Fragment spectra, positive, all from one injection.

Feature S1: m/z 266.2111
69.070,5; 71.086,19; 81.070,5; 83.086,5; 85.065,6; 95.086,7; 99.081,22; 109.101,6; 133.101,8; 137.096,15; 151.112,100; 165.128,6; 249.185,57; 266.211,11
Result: Composition C16H28NO2+; not identified further. Confidence 0.95. Eluted at 19.6 min.
Fragment ions: 266.211 C16H28NO2+ (precursor) | 249.185 C16H25O2+ | 165.128 C11H17O+ | 151.112 C10H15O+ | 137.096 C9H13O+ | 133.101 C10H13+ | 109.101 C8H13+ | 99.081 C6H11O+ | 95.086 C7H11+ | 85.065 C5H9O+ | 83.086 C6H11+ | 81.070 C6H9+ | 71.086 C5H11+ | 69.070 C5H9+

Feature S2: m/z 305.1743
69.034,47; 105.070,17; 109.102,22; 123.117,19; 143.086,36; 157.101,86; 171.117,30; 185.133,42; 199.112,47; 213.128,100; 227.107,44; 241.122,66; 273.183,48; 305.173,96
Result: Ion formula probably C18H25O4+. Confidence 0.61. Eluted at 19.1 min.
Fragment ions: 305.173 C18H25O4+ (precursor) | 241.122 C16H17O2+ | 227.107 C15H15O2+ | 213.128 C15H17O+ | 199.112 C14H15O+ | 185.133 C14H17+ | 171.117 C13H15+ | 157.101 C12H13+ | 143.086 C11H11+ | 123.117 C9H15+ | 109.102 C8H13+ | 105.070 C8H9+ | 69.034 C4H5O+

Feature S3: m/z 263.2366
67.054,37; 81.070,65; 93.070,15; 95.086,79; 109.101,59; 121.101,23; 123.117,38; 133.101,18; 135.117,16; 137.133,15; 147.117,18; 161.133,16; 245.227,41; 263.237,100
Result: Composition C18H31O+; not identified further. Likely class: Fatty Acyls. Confidence 1.00. Eluted at 19.5 min.
Fragment ions: 263.237 C18H31O+ (precursor) | 245.227 C18H29+ | 161.133 C12H17+ | 147.117 C11H15+ | 137.133 C10H17+ | 135.117 C10H15+ | 133.101 C10H13+ | 123.117 C9H15+ | 121.101 C9H13+ | 109.101 C8H13+ | 95.086 C7H11+ | 93.070 C7H9+ | 81.070 C6H9+ | 67.054 C5H7+

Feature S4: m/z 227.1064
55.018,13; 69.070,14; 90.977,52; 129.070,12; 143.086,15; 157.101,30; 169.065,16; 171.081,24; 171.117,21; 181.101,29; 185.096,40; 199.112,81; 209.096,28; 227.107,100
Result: Composition C15H15O2+; not identified further. Confidence 1.00. Eluted at 19.5 min.
Fragment ions: 227.107 C15H15O2+ (precursor) | 209.096 C15H13O+ | 199.112 C14H15O+ | 185.096 C13H13O+ | 181.101 C14H13+ | 171.117 C13H15+ | 171.081 C12H11O+ | 169.065 C12H9O+ | 157.101 C12H13+ | 143.086 C11H11+ | 129.070 C10H9+ | 69.070 C5H9+ | 55.018 C3H3O+

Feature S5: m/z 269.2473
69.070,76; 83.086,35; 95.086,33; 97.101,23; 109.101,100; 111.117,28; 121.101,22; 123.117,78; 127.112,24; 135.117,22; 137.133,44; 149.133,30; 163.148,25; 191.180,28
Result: Ion C17H33O2+, likely [M+H]+ of C17H32O2; structure open. Confidence 0.86. Eluted at 19.1 min.
Fragment ions: 191.180 C14H23+ | 137.133 C10H17+ | 135.117 C10H15+ | 127.112 C8H15O+ | 123.117 C9H15+ | 121.101 C9H13+ | 111.117 C8H15+ | 109.101 C8H13+ | 97.101 C7H13+ | 95.086 C7H11+ | 83.086 C6H11+ | 69.070 C5H9+
Chance of each structure for C17H32O2 [M+H]+: CC(O)CC1C(C)(O)CCC2C(C)(C)CCCC21C (16%) | something else (84%)

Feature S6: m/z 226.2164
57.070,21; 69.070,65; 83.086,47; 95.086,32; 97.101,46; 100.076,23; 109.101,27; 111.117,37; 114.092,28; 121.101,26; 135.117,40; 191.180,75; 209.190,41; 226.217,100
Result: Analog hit: FA 18:1 amide | [M+H]+ | delta -56.0626 | -C4H8. Likely C14H27NO, observed as [M+H]+. Probably C4H8 fewer (shorter chain); the site is not known. Eluted at 19.7 min.
Fragment ions: 226.217 C14H28NO+ (precursor) | 209.190 C14H25O+ | 191.180 C14H23+ | 121.101 C9H13+ | 114.092 C6H12NO+ | 111.117 C8H15+ | 109.101 C8H13+ | 100.076 C5H10NO+ | 97.101 C7H13+ | 95.086 C7H11+ | 83.086 C6H11+ | 69.070 C5H9+ | 57.070 C4H9+

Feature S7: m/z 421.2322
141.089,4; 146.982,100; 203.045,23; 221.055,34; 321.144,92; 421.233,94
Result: Ion C18H39NaO7P+, likely [M+Na]+ of C18H39O7P; structure open. Likely class: Organic phosphoric acids and derivatives. Confidence 1.00. Eluted at 19.3 min.
Fragment ions: 421.233 C18H39NaO7P+ (precursor) | 321.144 C12H27NaO6P+ | 221.055 C6H15NaO5P+ | 203.045 C6H13NaO4P+ | 146.982 C2H5NaO4P+
Chance of each structure for C18H39O7P [M+Na]+: Tri(butoxyethyl)phosphate, CCCCOCCOP(=O)(OCCOCCCC)OCCOCCCC (17%) | something else (83%)

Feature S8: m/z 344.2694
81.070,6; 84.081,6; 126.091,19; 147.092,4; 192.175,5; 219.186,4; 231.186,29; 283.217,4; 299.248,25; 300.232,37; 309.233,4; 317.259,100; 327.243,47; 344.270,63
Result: Composition C21H34N3O+; not identified further. Confidence 0.93. Eluted at 19.7 min.
Fragment ions: 344.270 C21H34N3O+ (precursor) | 327.243 C21H31N2O+ | 317.259 C20H33N2O+ | 309.233 C21H29N2+ | 300.232 C20H30NO+ | 299.248 C20H31N2+ | 231.186 C15H23N2+ | 219.186 C14H23N2+ | 192.175 C13H22N+ | 126.091 C7H12NO+ | 84.081 C5H10N+ | 81.070 C6H9+

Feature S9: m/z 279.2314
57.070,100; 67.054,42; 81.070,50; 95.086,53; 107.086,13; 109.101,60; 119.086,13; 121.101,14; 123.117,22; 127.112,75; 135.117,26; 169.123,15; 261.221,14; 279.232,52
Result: Composition C18H31O2+; not identified further. Confidence 1.00. Eluted at 19.3 min.
Fragment ions: 279.232 C18H31O2+ (precursor) | 261.221 C18H29O+ | 169.123 C10H17O2+ | 135.117 C10H15+ | 127.112 C8H15O+ | 123.117 C9H15+ | 121.101 C9H13+ | 119.086 C9H11+ | 109.101 C8H13+ | 107.086 C8H11+ | 95.086 C7H11+ | 81.070 C6H9+ | 67.054 C5H7+ | 57.070 C4H9+

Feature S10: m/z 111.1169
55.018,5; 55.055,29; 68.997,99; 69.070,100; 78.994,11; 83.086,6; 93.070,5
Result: Composition C8H15+; not identified further. May be an in-source fragment. Confidence 1.00. Eluted at 19.7 min.
Fragment ions: 83.086 C6H11+ | 69.070 C5H9+ | 55.055 C4H7+

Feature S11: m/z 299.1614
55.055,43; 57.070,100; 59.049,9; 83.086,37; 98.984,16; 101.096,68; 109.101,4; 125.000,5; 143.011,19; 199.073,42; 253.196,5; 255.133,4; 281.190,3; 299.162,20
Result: [M+H]+ of Bis(2-butoxyethyl) hydrogen phosphate (C12H27O6P); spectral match. CCCCOCCOP(=O)(O)OCCOCCCC. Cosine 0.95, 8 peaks. Eluted at 19.4 min.
Fragment ions: 299.162 C12H28O6P+ (precursor) | 199.073 C6H16O5P+ (*OP(=O)(O)OCCOCCCC) | 143.011 C2H8O5P+ | 101.096 C6H13O+ (*CCOCCCC) | 98.984 H4O4P+ | 83.086 C6H11+ | 59.049 C3H7O+ | 57.070 C4H9+ (*CCCC) | 55.055 C4H7+

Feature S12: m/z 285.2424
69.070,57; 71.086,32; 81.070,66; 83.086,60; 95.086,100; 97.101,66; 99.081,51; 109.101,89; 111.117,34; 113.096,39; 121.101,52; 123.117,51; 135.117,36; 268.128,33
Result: Ion C17H33O3+, likely [M+H]+ of C17H32O3; structure open. Confidence 0.88. Eluted at 19.4 min.
Fragment ions: 135.117 C10H15+ | 123.117 C9H15+ | 121.101 C9H13+ | 113.096 C7H13O+ | 111.117 C8H15+ | 109.101 C8H13+ | 99.081 C6H11O+ | 97.101 C7H13+ | 95.086 C7H11+ | 83.086 C6H11+ | 81.070 C6H9+ | 71.086 C5H11+ | 69.070 C5H9+
Chance of each structure for C17H32O3 [M+H]+: methyl 12-oxohexadecanoate, CCCCC(=O)CCCCCCCCCCC(=O)OC (10%) | methyl 11-oxohexadecanoate, CCCCCC(=O)CCCCCCCCCC(=O)OC (3%) | something else (87%)

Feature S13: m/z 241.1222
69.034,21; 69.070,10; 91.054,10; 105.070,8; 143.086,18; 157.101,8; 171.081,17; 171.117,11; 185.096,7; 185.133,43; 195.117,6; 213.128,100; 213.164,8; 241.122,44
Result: Composition C16H17O2+; not identified further. Confidence 1.00. Eluted at 19.4 min.
Fragment ions: 241.122 C16H17O2+ (precursor) | 213.128 C15H17O+ | 195.117 C15H15+ | 185.133 C14H17+ | 185.096 C13H13O+ | 171.117 C13H15+ | 171.081 C12H11O+ | 157.101 C12H13+ | 143.086 C11H11+ | 105.070 C8H9+ | 91.054 C7H7+ | 69.070 C5H9+ | 69.034 C4H5O+

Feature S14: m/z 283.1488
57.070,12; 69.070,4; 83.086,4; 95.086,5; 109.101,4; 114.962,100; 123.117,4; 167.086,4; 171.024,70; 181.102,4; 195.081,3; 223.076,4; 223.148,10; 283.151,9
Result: Ion C12H28O3PS+, likely [M+H]+ of C12H27O3PS; structure open. Confidence 0.93. Eluted at 19.5 min.
Fragment ions: 283.151 C12H28O3PS+ (precursor) | 171.024 C4H12O3PS+ | 123.117 C9H15+ | 114.962 H4O3PS+ | 109.101 C8H13+ | 95.086 C7H11+ | 57.070 C4H9+
Chance of each structure for C12H27O3PS [M+H]+: CCCCOP(=S)(OCCCC)OCCCC (12%) | 1-[butoxy(butylsulfanyl)phosphoryl]oxybutane, CCCCOP(=O)(OCCCC)SCCCC (10%) | CC(C)COP(=O)(OCC(C)C)SCC(C)C (5%) | something else (73%)

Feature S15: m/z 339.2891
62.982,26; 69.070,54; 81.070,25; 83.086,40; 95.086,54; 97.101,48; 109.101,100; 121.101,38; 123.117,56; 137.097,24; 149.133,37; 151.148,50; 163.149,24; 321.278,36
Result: Composition C21H39O3+; not identified further. Confidence 0.99. Eluted at 19.5 min.
Fragment ions: 321.278 C21H37O2+ | 163.149 C12H19+ | 151.148 C11H19+ | 149.133 C11H17+ | 137.097 C9H13O+ | 123.117 C9H15+ | 121.101 C9H13+ | 109.101 C8H13+ | 97.101 C7H13+ | 95.086 C7H11+ | 83.086 C6H11+ | 81.070 C6H9+ | 69.070 C5H9+

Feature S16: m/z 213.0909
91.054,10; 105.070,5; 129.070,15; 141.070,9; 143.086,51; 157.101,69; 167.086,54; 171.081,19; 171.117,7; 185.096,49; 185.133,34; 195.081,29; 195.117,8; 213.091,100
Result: Composition C14H13O2+; not identified further. Confidence 1.00. Eluted at 19.1 min.
Fragment ions: 213.091 C14H13O2+ (precursor) | 195.081 C14H11O+ | 185.096 C13H13O+ | 171.081 C12H11O+ | 167.086 C13H11+ | 157.101 C12H13+ | 143.086 C11H11+ | 141.070 C11H9+ | 129.070 C10H9+ | 105.070 C8H9+ | 91.054 C7H7+

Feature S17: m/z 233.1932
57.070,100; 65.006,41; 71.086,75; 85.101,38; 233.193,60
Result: Ion C13H29OS+, likely [M+H]+ of C13H28OS; structure open. Confidence 0.98. Eluted at 20.0 min.
Fragment ions: 233.193 C13H29OS+ (precursor) | 85.101 C6H13+ | 71.086 C5H11+ | 65.006 CH5OS+ | 57.070 C4H9+
Chance of each structure for C13H28OS [M+H]+: 1-methylsulfinyldodecane, CCCCCCCCCCCCS(C)=O (47%) | something else (53%)

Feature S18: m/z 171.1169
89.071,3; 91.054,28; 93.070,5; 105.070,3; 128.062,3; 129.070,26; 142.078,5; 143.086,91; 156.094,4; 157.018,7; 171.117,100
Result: Composition C13H15+; not identified further. Confidence 0.99. Eluted at 19.2 min.
Fragment ions: 171.117 C13H15+ (precursor) | 143.086 C11H11+ | 129.070 C10H9+ | 93.070 C7H9+ | 91.054 C7H7+

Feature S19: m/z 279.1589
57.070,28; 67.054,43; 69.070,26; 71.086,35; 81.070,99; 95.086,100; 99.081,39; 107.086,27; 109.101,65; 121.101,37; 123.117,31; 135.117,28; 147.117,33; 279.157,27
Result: Ion C16H23O4+, likely [M+H]+ of C16H22O4; structure open. Confidence 0.95. Eluted at 19.1 min.
Fragment ions: 279.157 C16H23O4+ (precursor) | 147.117 C11H15+ | 135.117 C10H15+ | 123.117 C9H15+ | 121.101 C9H13+ | 109.101 C8H13+ | 107.086 C8H11+ | 99.081 C6H11O+ | 95.086 C7H11+ | 81.070 C6H9+ | 71.086 C5H11+ | 69.070 C5H9+ | 67.054 C5H7+ | 57.070 C4H9+

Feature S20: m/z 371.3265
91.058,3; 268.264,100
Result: Composition C21H43N2O3+; not identified further. Confidence 1.00. Eluted at 19.9 min.
Fragment ions: 268.264 C17H34NO+

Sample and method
Mass spectrometer: Q Exactive HF
Sample: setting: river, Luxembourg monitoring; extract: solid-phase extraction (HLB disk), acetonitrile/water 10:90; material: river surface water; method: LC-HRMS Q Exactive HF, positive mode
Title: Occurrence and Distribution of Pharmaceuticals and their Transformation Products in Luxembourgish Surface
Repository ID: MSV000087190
